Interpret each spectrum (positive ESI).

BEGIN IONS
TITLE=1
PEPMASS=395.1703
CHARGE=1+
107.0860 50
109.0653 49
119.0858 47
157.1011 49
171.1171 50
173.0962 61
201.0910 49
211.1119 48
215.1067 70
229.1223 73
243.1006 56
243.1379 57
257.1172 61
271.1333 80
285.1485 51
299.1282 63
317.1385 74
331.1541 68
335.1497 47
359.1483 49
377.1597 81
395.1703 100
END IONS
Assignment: Likely formula C20H26O8 ([M+H]+, ion C20H27O8+). Retention 6.6 min.
Peak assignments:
- 395.1703 precursor
- 377.1597 C20H25O7+
- 335.1497 C18H23O6+
- 331.1541 C19H23O5+
- 317.1385 C18H21O5+
- 299.1282 C18H19O4+
- 285.1485 C18H21O3+
- 271.1333 C17H19O3+
- 257.1172 C16H17O3+
- 243.1379 C16H19O2+
- 229.1223 C15H17O2+
- 215.1067 C14H15O2+
- 211.1119 C15H15O+
- 201.0910 C13H13O2+
- 173.0962 C12H13O+
- 171.1171 C13H15+
- 157.1011 C12H13+
- 119.0858 C9H11+
- 109.0653 C7H9O+
- 107.0860 C8H11+

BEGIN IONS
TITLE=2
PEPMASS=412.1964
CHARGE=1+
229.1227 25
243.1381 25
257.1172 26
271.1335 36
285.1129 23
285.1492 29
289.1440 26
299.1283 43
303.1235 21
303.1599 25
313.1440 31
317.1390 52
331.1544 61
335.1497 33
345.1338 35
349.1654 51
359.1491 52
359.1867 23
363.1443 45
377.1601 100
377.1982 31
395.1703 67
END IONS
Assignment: Likely formula C20H26O8 ([M+NH4]+, ion C20H30NO8+). Retention 6.5 min.
Peak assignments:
- 395.1703 C20H27O8+
- 377.1601 C20H25O7+
- 363.1443 C19H23O7+
- 359.1491 C20H23O6+
- 349.1654 C19H25O6+
- 345.1338 C19H21O6+
- 335.1497 C18H23O6+
- 331.1544 C19H23O5+
- 317.1390 C18H21O5+
- 313.1440 C19H21O4+
- 303.1599 C18H23O4+
- 303.1235 C17H19O5+
- 299.1283 C18H19O4+
- 289.1440 C17H21O4+
- 285.1492 C18H21O3+
- 285.1129 C17H17O4+
- 271.1335 C17H19O3+
- 243.1381 C16H19O2+
- 229.1227 C15H17O2+

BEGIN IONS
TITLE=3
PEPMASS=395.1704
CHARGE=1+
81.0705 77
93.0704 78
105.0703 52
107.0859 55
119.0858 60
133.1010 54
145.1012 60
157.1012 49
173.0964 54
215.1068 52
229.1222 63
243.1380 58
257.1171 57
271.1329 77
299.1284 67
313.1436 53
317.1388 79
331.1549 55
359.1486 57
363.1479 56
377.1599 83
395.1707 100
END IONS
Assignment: Ion formula C20H27O8+; adduct and structure open. Retention 6.3 min.
Peak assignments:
- 395.1707 precursor
- 377.1599 C20H25O7+
- 331.1549 C19H23O5+
- 317.1388 C18H21O5+
- 313.1436 C19H21O4+
- 299.1284 C18H19O4+
- 271.1329 C17H19O3+
- 257.1171 C16H17O3+
- 243.1380 C16H19O2+
- 229.1222 C15H17O2+
- 215.1068 C14H15O2+
- 173.0964 C12H13O+
- 157.1012 C12H13+
- 119.0858 C9H11+
- 107.0859 C8H11+
- 105.0703 C8H9+
- 93.0704 C7H9+
- 81.0705 C6H9+

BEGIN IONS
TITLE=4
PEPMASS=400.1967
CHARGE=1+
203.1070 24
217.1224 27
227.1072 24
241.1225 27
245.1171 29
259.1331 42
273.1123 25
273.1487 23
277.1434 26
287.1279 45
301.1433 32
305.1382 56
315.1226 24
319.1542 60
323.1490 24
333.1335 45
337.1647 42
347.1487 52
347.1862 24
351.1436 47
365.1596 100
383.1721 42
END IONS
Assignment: Likely formula C19H26O8 ([M+NH4]+, ion C19H30NO8+). Retention 6.4 min.
Peak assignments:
- 383.1721 C19H27O8+
- 365.1596 C19H25O7+
- 337.1647 C18H25O6+
- 333.1335 C18H21O6+
- 323.1490 C17H23O6+
- 319.1542 C18H23O5+
- 287.1279 C17H19O4+
- 277.1434 C16H21O4+
- 273.1487 C17H21O3+
- 273.1123 C16H17O4+
- 259.1331 C16H19O3+
- 241.1225 C16H17O2+
- 217.1224 C14H17O2+
- 203.1070 C13H15O2+

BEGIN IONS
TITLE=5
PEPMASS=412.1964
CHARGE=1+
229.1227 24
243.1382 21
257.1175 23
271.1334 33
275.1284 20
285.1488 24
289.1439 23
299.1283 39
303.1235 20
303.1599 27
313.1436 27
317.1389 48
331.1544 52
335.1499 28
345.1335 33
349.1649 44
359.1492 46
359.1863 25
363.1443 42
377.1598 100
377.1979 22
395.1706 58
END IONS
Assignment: Likely formula C20H26O8 ([M+NH4]+, ion C20H30NO8+). Retention 6.4 min.
Peak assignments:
- 395.1706 C20H27O8+
- 377.1598 C20H25O7+
- 363.1443 C19H23O7+
- 359.1492 C20H23O6+
- 349.1649 C19H25O6+
- 345.1335 C19H21O6+
- 335.1499 C18H23O6+
- 331.1544 C19H23O5+
- 317.1389 C18H21O5+
- 313.1436 C19H21O4+
- 303.1599 C18H23O4+
- 303.1235 C17H19O5+
- 299.1283 C18H19O4+
- 289.1439 C17H21O4+
- 285.1488 C18H21O3+
- 275.1284 C16H19O4+
- 271.1334 C17H19O3+
- 243.1382 C16H19O2+
- 229.1227 C15H17O2+

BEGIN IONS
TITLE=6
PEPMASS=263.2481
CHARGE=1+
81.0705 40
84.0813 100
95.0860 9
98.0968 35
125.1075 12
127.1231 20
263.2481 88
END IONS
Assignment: Ion formula C17H31N2+; adduct and structure open. Retention 6.5 min.
Peak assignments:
- 263.2481 precursor
- 127.1231 C7H15N2+
- 125.1075 C7H13N2+
- 98.0968 C6H12N+
- 95.0860 C7H11+
- 84.0813 C5H10N+
- 81.0705 C6H9+

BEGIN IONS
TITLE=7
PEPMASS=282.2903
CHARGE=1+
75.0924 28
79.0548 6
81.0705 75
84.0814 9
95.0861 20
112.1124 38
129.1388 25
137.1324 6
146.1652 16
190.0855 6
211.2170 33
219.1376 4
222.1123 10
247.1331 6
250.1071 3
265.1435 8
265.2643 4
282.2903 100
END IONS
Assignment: Likely formula C17H35N3 ([M+H]+, ion C17H36N3+). Retention 6.5 min.
Peak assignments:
- 282.2903 precursor
- 265.2643 C17H33N2+
- 211.2170 C13H27N2+
- 146.1652 C7H20N3+
- 137.1324 C10H17+
- 129.1388 C7H17N2+
- 112.1124 C7H14N+
- 95.0861 C7H11+
- 84.0814 C5H10N+
- 81.0705 C6H9+
- 79.0548 C6H7+
- 75.0924 C3H11N2+
Possible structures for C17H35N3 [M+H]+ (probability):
- 0.08 CC(C)=CCCC(C)=CCNCCCNCCCCN (in silico)
- 0.06 CC(C)=CCCC(C)=CCNCCCCNCCCN (in silico)
- 0.86 something else

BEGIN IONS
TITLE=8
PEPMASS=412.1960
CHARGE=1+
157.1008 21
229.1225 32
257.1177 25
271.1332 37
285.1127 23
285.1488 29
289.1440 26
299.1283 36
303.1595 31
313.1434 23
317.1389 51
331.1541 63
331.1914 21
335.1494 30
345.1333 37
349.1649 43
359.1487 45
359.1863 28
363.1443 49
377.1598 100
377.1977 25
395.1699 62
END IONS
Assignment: Likely formula C20H26O8 ([M+NH4]+, ion C20H30NO8+). Retention 6.6 min.
Peak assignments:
- 377.1598 C20H25O7+
- 363.1443 C19H23O7+
- 349.1649 C19H25O6+
- 345.1333 C19H21O6+
- 335.1494 C18H23O6+
- 331.1541 C19H23O5+
- 317.1389 C18H21O5+
- 303.1595 C18H23O4+
- 299.1283 C18H19O4+
- 289.1440 C17H21O4+
- 285.1488 C18H21O3+
- 285.1127 C17H17O4+
- 271.1332 C17H19O3+
- 229.1225 C15H17O2+
- 157.1008 C12H13+

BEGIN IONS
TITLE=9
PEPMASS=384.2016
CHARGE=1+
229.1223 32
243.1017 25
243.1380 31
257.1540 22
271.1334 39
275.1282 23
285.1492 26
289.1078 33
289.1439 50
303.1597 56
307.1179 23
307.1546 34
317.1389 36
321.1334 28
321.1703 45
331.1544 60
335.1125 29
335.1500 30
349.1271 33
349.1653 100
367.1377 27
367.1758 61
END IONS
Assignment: Likely formula C19H26O7 ([M+NH4]+, ion C19H30NO7+). Retention 6.6 min.
Peak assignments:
- 367.1758 C19H27O7+
- 349.1653 C19H25O6+
- 335.1500 C18H23O6+
- 331.1544 C19H23O5+
- 321.1703 C18H25O5+
- 321.1334 C17H21O6+
- 317.1389 C18H21O5+
- 307.1546 C17H23O5+
- 307.1179 C16H19O6+
- 303.1597 C18H23O4+
- 289.1439 C17H21O4+
- 289.1078 C16H17O5+
- 285.1492 C18H21O3+
- 275.1282 C16H19O4+
- 271.1334 C17H19O3+
- 257.1540 C17H21O2+
- 243.1380 C16H19O2+

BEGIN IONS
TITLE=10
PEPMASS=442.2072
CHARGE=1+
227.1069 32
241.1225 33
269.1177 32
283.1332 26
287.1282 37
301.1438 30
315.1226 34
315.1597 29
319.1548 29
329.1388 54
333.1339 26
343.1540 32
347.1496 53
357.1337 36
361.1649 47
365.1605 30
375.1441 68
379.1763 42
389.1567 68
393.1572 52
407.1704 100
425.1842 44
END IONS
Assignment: Likely formula C21H28O9 ([M+NH4]+, ion C21H32NO9+). Retention 6.3 min.
Peak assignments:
- 407.1704 C21H27O8+
- 379.1763 C20H27O7+
- 375.1441 C20H23O7+
- 365.1605 C19H25O7+
- 361.1649 C20H25O6+
- 357.1337 C20H21O6+
- 347.1496 C19H23O6+
- 333.1339 C18H21O6+
- 329.1388 C19H21O5+
- 319.1548 C18H23O5+
- 315.1597 C19H23O4+
- 301.1438 C18H21O4+
- 283.1332 C18H19O3+
- 241.1225 C16H17O2+
- 227.1069 C15H15O2+

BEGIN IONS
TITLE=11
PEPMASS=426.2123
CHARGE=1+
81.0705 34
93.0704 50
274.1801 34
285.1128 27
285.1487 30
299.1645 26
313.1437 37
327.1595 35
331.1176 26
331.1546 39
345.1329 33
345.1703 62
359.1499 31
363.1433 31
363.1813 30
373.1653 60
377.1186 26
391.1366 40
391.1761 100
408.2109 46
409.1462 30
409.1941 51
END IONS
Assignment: Ion formula C21H32NO8+; adduct and structure open. Retention 6.2 min.
Peak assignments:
- 391.1761 C21H27O7+
- 373.1653 C21H25O6+
- 363.1813 C20H27O6+
- 359.1499 C20H23O6+
- 345.1703 C20H25O5+
- 331.1546 C19H23O5+
- 327.1595 C20H23O4+
- 313.1437 C19H21O4+
- 299.1645 C19H23O3+
- 285.1487 C18H21O3+
- 274.1801 C17H24NO2+
- 93.0704 C7H9+
- 81.0705 C6H9+

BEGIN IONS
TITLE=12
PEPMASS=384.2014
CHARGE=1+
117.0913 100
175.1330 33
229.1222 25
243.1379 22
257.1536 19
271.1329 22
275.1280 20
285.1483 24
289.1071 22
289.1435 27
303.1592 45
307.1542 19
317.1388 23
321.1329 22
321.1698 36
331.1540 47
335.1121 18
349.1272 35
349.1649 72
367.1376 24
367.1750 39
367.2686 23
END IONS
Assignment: Likely formula C19H26O7 ([M+NH4]+, ion C19H30NO7+). Retention 6.3 min.
Peak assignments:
- 349.1649 C19H25O6+
- 321.1698 C18H25O5+
- 317.1388 C18H21O5+
- 307.1542 C17H23O5+
- 303.1592 C18H23O4+
- 289.1435 C17H21O4+
- 289.1071 C16H17O5+
- 275.1280 C16H19O4+
- 271.1329 C17H19O3+
- 257.1536 C17H21O2+
- 243.1379 C16H19O2+
- 175.1330 C9H19O3+
- 117.0913 C6H13O2+

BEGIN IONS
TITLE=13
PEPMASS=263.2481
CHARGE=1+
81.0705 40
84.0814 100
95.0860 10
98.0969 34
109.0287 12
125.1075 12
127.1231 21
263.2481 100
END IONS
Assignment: Ion formula C17H31N2+; adduct and structure open. Retention 6.6 min.
Peak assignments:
- 263.2481 precursor
- 127.1231 C7H15N2+
- 125.1075 C7H13N2+
- 98.0969 C6H12N+
- 95.0860 C7H11+
- 84.0814 C5H10N+
- 81.0705 C6H9+

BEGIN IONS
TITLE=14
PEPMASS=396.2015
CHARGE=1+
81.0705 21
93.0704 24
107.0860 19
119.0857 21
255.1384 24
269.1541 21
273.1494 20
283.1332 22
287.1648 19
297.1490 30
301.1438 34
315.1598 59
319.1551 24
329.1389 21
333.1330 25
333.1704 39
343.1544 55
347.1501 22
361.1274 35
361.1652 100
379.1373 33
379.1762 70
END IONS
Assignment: Likely formula C20H26O7 ([M+NH4]+, ion C20H30NO7+). Retention 6.3 min.
Peak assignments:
- 379.1762 C20H27O7+
- 361.1652 C20H25O6+
- 347.1501 C19H23O6+
- 343.1544 C20H23O5+
- 333.1704 C19H25O5+
- 329.1389 C19H21O5+
- 319.1551 C18H23O5+
- 315.1598 C19H23O4+
- 301.1438 C18H21O4+
- 297.1490 C19H21O3+
- 287.1648 C18H23O3+
- 283.1332 C18H19O3+
- 273.1494 C17H21O3+
- 269.1541 C18H21O2+
- 255.1384 C17H19O2+
- 119.0857 C9H11+
- 107.0860 C8H11+
- 93.0704 C7H9+
- 81.0705 C6H9+

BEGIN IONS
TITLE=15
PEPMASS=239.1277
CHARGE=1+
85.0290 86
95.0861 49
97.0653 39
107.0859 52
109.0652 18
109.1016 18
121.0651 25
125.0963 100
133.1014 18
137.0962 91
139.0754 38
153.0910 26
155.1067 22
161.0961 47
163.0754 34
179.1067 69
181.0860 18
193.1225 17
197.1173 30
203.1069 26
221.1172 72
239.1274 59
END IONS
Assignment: Likely formula C13H18O4 ([M+H]+, ion C13H19O4+). Retention 6.3 min.
Peak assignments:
- 239.1274 precursor
- 221.1172 C13H17O3+
- 203.1069 C13H15O2+
- 197.1173 C11H17O3+
- 193.1225 C12H17O2+
- 181.0860 C10H13O3+
- 179.1067 C11H15O2+
- 163.0754 C10H11O2+
- 161.0961 C11H13O+
- 155.1067 C9H15O2+
- 153.0910 C9H13O2+
- 139.0754 C8H11O2+
- 137.0962 C9H13O+
- 125.0963 C8H13O+
- 121.0651 C8H9O+
- 109.1016 C8H13+
- 109.0652 C7H9O+
- 107.0859 C8H11+
- 97.0653 C6H9O+
- 95.0861 C7H11+
- 85.0290 C4H5O2+

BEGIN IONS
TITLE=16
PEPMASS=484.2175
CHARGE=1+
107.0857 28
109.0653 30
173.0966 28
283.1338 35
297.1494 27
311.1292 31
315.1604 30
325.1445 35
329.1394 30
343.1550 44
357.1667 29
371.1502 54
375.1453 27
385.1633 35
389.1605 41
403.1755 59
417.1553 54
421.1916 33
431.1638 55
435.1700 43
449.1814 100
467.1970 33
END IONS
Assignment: Likely formula C23H30O10 ([M+NH4]+, ion C23H34NO10+). Retention 6.1 min.
Peak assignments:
- 449.1814 C23H29O9+
- 417.1553 C22H25O8+
- 403.1755 C22H27O7+
- 389.1605 C21H25O7+
- 375.1453 C20H23O7+
- 371.1502 C21H23O6+
- 343.1550 C20H23O5+
- 325.1445 C20H21O4+
- 315.1604 C19H23O4+
- 173.0966 C12H13O+
- 109.0653 C7H9O+
- 107.0857 C8H11+

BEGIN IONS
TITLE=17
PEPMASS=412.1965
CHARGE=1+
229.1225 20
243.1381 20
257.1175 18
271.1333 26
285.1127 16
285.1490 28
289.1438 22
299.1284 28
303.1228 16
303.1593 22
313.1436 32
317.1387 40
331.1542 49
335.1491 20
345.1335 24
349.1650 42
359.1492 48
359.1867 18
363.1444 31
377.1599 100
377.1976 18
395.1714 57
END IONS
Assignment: Likely formula C20H26O8 ([M+NH4]+, ion C20H30NO8+). Retention 6.1 min.
Peak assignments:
- 395.1714 C20H27O8+
- 377.1599 C20H25O7+
- 363.1444 C19H23O7+
- 359.1492 C20H23O6+
- 349.1650 C19H25O6+
- 345.1335 C19H21O6+
- 335.1491 C18H23O6+
- 331.1542 C19H23O5+
- 317.1387 C18H21O5+
- 313.1436 C19H21O4+
- 303.1593 C18H23O4+
- 303.1228 C17H19O5+
- 299.1284 C18H19O4+
- 289.1438 C17H21O4+
- 285.1490 C18H21O3+
- 285.1127 C17H17O4+
- 271.1333 C17H19O3+
- 243.1381 C16H19O2+
- 229.1225 C15H17O2+

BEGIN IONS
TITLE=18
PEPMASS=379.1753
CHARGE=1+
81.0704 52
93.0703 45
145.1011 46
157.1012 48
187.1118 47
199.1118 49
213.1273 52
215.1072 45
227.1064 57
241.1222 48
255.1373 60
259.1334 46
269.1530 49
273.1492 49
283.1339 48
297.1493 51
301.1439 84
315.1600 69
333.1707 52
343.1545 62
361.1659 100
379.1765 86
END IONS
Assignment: Likely formula C20H26O7 ([M+H]+, ion C20H27O7+). Retention 6.5 min.
Peak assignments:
- 379.1765 precursor
- 361.1659 C20H25O6+
- 343.1545 C20H23O5+
- 333.1707 C19H25O5+
- 315.1600 C19H23O4+
- 301.1439 C18H21O4+
- 297.1493 C19H21O3+
- 283.1339 C18H19O3+
- 273.1492 C17H21O3+
- 259.1334 C16H19O3+
- 241.1222 C16H17O2+
- 215.1072 C14H15O2+
- 213.1273 C15H17O+
- 199.1118 C14H15O+
- 187.1118 C13H15O+
- 157.1012 C12H13+
- 93.0703 C7H9+
- 81.0704 C6H9+

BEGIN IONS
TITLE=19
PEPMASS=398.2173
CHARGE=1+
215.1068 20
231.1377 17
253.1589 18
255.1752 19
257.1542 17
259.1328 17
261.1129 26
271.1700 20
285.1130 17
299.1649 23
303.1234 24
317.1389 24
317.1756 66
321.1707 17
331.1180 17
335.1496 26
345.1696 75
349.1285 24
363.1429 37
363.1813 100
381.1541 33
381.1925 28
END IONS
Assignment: Likely formula C20H28O7 ([M+NH4]+, ion C20H32NO7+). Retention 6.5 min.
Peak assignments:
- 381.1925 C20H29O7+
- 363.1813 C20H27O6+
- 335.1496 C18H23O6+
- 321.1707 C18H25O5+
- 317.1756 C19H25O4+
- 317.1389 C18H21O5+
- 303.1234 C17H19O5+
- 299.1649 C19H23O3+
- 285.1130 C17H17O4+
- 271.1700 C18H23O2+
- 257.1542 C17H21O2+
- 255.1752 C18H23O+
- 253.1589 C18H21O+
- 231.1377 C15H19O2+
- 215.1068 C14H15O2+

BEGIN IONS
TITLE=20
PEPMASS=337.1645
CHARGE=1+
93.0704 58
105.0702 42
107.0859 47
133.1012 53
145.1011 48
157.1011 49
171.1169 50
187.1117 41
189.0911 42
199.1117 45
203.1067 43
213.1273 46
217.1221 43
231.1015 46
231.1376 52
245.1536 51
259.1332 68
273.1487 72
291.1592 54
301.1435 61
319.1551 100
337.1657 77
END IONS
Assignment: Likely formula C18H24O6 ([M+H]+, ion C18H25O6+). Retention 6.2 min.
Peak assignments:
- 337.1657 precursor
- 319.1551 C18H23O5+
- 301.1435 C18H21O4+
- 291.1592 C17H23O4+
- 273.1487 C17H21O3+
- 259.1332 C16H19O3+
- 245.1536 C16H21O2+
- 231.1015 C14H15O3+
- 217.1221 C14H17O2+
- 213.1273 C15H17O+
- 203.1067 C13H15O2+
- 199.1117 C14H15O+
- 189.0911 C12H13O2+
- 187.1117 C13H15O+
- 171.1169 C13H15+
- 157.1011 C12H13+
- 107.0859 C8H11+
- 105.0702 C8H9+
- 93.0704 C7H9+

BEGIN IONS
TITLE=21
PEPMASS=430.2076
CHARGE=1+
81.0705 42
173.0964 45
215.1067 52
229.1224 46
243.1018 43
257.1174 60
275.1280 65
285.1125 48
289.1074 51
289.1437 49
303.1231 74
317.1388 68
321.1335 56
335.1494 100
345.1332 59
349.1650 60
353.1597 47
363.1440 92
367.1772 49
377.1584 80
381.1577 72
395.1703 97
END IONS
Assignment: Likely formula C20H28O9 ([M+NH4]+, ion C20H32NO9+). Retention 6.6 min.
Peak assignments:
- 395.1703 C20H27O8+
- 367.1772 C19H27O7+
- 363.1440 C19H23O7+
- 353.1597 C18H25O7+
- 349.1650 C19H25O6+
- 335.1494 C18H23O6+
- 321.1335 C17H21O6+
- 317.1388 C18H21O5+
- 303.1231 C17H19O5+
- 289.1437 C17H21O4+
- 285.1125 C17H17O4+
- 229.1224 C15H17O2+
- 215.1067 C14H15O2+
- 173.0964 C12H13O+
- 81.0705 C6H9+

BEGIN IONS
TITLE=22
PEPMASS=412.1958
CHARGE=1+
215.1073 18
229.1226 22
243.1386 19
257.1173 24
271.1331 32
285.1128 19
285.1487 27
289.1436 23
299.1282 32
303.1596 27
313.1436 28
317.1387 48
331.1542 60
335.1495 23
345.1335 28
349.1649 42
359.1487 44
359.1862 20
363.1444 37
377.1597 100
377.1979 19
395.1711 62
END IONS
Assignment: Likely formula C20H26O8 ([M+NH4]+, ion C20H30NO8+). Retention 6.3 min.
Peak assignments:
- 395.1711 C20H27O8+
- 377.1597 C20H25O7+
- 363.1444 C19H23O7+
- 349.1649 C19H25O6+
- 345.1335 C19H21O6+
- 335.1495 C18H23O6+
- 331.1542 C19H23O5+
- 317.1387 C18H21O5+
- 313.1436 C19H21O4+
- 303.1596 C18H23O4+
- 299.1282 C18H19O4+
- 289.1436 C17H21O4+
- 285.1487 C18H21O3+
- 285.1128 C17H17O4+
- 271.1331 C17H19O3+
- 243.1386 C16H19O2+
- 229.1226 C15H17O2+
- 215.1073 C14H15O2+

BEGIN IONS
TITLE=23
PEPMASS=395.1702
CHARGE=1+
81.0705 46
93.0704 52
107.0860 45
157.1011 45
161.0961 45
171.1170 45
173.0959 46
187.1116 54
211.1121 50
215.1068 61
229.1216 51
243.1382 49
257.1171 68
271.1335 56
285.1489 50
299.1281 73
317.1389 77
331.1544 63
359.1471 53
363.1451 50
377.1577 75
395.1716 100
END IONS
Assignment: Likely formula C20H26O8 ([M+H]+, ion C20H27O8+). Retention 6.4 min.
Peak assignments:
- 395.1716 precursor
- 363.1451 C19H23O7+
- 331.1544 C19H23O5+
- 317.1389 C18H21O5+
- 299.1281 C18H19O4+
- 285.1489 C18H21O3+
- 271.1335 C17H19O3+
- 257.1171 C16H17O3+
- 243.1382 C16H19O2+
- 215.1068 C14H15O2+
- 211.1121 C15H15O+
- 187.1116 C13H15O+
- 173.0959 C12H13O+
- 171.1170 C13H15+
- 161.0961 C11H13O+
- 157.1011 C12H13+
- 107.0860 C8H11+
- 93.0704 C7H9+
- 81.0705 C6H9+

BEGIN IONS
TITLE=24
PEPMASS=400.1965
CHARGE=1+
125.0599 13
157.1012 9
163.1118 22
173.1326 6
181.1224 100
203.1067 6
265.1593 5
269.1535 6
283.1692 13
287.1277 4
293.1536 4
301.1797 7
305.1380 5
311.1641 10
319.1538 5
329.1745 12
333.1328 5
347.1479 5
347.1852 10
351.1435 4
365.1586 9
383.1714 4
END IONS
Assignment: Likely formula C19H26O8 ([M+NH4]+, ion C19H30NO8+). Retention 6.5 min.
Peak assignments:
- 383.1714 C19H27O8+
- 269.1535 C18H21O2+
- 203.1067 C13H15O2+
- 181.1224 C11H17O2+
- 173.1326 C13H17+
- 163.1118 C11H15O+
- 157.1012 C12H13+
- 125.0599 C7H9O2+

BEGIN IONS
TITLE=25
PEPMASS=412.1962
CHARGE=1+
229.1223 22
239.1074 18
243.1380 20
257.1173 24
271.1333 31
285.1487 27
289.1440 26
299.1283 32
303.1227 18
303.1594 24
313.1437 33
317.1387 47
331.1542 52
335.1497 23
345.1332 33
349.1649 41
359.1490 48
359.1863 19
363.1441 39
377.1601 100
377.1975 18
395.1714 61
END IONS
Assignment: Likely formula C20H26O8 ([M+NH4]+, ion C20H30NO8+). Retention 6.2 min.
Peak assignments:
- 395.1714 C20H27O8+
- 377.1601 C20H25O7+
- 363.1441 C19H23O7+
- 359.1490 C20H23O6+
- 349.1649 C19H25O6+
- 335.1497 C18H23O6+
- 331.1542 C19H23O5+
- 317.1387 C18H21O5+
- 313.1437 C19H21O4+
- 303.1594 C18H23O4+
- 303.1227 C17H19O5+
- 299.1283 C18H19O4+
- 289.1440 C17H21O4+
- 285.1487 C18H21O3+
- 271.1333 C17H19O3+
- 243.1380 C16H19O2+
- 229.1223 C15H17O2+

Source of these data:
Source given for the study: environmental samples
Acquired on: Q Exactive
Preparation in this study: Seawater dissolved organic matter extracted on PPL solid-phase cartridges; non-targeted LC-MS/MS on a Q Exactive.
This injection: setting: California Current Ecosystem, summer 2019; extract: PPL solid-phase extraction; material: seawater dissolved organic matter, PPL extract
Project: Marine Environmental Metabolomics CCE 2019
